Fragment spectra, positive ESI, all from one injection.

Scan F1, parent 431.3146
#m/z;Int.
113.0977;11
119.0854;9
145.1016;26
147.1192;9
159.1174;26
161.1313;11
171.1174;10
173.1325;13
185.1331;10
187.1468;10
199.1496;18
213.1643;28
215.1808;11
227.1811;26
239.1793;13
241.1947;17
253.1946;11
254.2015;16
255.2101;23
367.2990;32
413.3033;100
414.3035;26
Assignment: Ion formula C27H43O4+; adduct and structure open. (p = 1.00). RT 5.2 min.
Assigned peaks: 119.0854: C9H11+; 145.1016: C11H13+; 159.1174: C12H15+; 161.1313: C12H17+; 171.1174: C13H15+; 173.1325: C13H17+; 185.1331: C14H17+; 187.1468: C14H19+; 199.1496: C15H19+; 213.1643: C16H21+; 215.1808: C16H23+; 227.1811: C17H23+; 239.1793: C18H23+; 241.1947: C18H25+; 253.1946: C19H25+; 255.2101: C19H27+; 367.2990: C26H39O+ (loss of CH2O2 + H2O); 413.3033: C27H41O3+ (loss of H2O)

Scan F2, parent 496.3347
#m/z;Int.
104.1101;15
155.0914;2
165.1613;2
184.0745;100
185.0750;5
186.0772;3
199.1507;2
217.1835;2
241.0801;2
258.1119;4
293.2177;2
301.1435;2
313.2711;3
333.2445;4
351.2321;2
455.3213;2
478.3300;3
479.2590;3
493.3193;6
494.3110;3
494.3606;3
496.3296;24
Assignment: Ion formula C24H51NO7P+; adduct and structure open. Likely class: Glycerophospholipids. (p = 0.99). RT 6.8 min.

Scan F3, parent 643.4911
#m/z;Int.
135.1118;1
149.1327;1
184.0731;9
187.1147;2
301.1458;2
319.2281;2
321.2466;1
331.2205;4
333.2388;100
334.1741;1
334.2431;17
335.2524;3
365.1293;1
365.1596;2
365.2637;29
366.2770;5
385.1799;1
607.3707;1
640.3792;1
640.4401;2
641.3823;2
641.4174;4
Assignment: Ion formula C38H68NaO6+; adduct and structure open. This ion alone may not settle the call. (p = 0.91). RT 7.3 min.
Assigned peaks: 365.2637: C20H38NaO4+

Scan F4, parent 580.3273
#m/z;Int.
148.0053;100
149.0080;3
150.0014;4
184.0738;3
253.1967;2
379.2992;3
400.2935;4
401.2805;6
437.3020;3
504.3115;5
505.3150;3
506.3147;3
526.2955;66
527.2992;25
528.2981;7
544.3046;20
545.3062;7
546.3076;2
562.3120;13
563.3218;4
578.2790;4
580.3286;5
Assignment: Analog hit: (((3a,7a,14a)-3,7,14-trihydroxy-24-oxocholan-24-yl)amino)ethanesulfonic acid | CC(CCC(=O)NCCS(=O)(=O)O)C1CCC2(O)C3C(O)CC4CC(O)CCC4(C)C3CCC12C | [M+Na]+ | delta +42.0470 | +C3H6. So [M+Na]+ of C29H51NO7S. Treat the relationship as a lead only. RT 4.9 min.
Assigned peaks: 148.0053: C4H6NO3S+; 562.3120: C29H49NNaO6S+ (loss of H2O); 580.3286: C29H51NNaO7S+ (precursor)

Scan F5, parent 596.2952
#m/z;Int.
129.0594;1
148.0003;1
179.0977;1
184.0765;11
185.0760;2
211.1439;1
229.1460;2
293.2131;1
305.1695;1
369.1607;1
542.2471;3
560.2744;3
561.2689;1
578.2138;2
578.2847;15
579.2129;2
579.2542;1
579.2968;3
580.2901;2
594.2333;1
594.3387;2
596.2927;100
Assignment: Formula only (level 4): ion C31H37F3N7O2+; adduct uncertain. RT 4.8 min.
Assigned peaks: 211.1439: C11H19N2O2+; 542.2471: C27H31F3N7O2+ (loss of C4H6); 560.2744: C31H33F3N7+ (loss of 2 H2O); 578.2847: C31H35F3N7O+ (loss of H2O); 596.2927: C31H37F3N7O2+ (precursor)

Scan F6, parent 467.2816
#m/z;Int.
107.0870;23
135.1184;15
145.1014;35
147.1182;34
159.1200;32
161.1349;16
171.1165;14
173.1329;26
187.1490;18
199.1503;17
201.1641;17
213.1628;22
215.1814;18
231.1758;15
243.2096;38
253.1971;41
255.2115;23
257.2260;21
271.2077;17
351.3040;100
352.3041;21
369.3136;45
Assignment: Level 3: related to the [M+H-2H2O]+ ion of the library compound, CC(CCCC(C)(O)COS(=O)(=O)O)C1CCC2C3C(O)CC4CC(O)CCC4(C)C3CC(O)C12C, with -CH2O (-30.0106 Da). That gives C26H43O5S+. The scaffold is a hypothesis. RT 5.1 min.
Assigned peaks: 145.1014: C11H13+; 159.1200: C9H19S+; 161.1349: C9H21S+; 171.1165: C13H15+; 173.1329: C13H17+; 187.1490: C14H19+; 199.1503: C12H23S+; 201.1641: C15H21+; 213.1628: C16H21+; 215.1814: C13H27S+; 243.2096: C18H27+; 257.2260: C19H29+; 351.3040: C23H43S+; 369.3136: C26H41O+ (loss of H2O4S)

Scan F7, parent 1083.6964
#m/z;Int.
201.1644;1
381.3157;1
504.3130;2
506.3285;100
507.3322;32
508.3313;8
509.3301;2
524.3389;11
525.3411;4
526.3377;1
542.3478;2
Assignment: Ion formula C58H103N2O12S2+; adduct and structure open. (p = 0.94). RT 5.3 min.
Possible structures for C29H51NO6S [2M+H]+ (probability): 3alpha,7alpha-dihydroxy-5beta-cholestan-26-oyl taurine, CC(CCCC(C)C1CCC2C3C(O)CC4CC(O)CCC4(C)C3CCC12C)C(=O)NCCS(=O)(=O)O, p=0.30; something else, p=0.70

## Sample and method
Source given for the study: animalia
Instrument: maXis
Preparation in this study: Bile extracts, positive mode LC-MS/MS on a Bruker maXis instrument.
Material: bile
Method: positive mode LC-MS/MS, maXis
Project: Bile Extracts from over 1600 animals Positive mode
Keywords: Bile Acids, Animals, Bile Salts
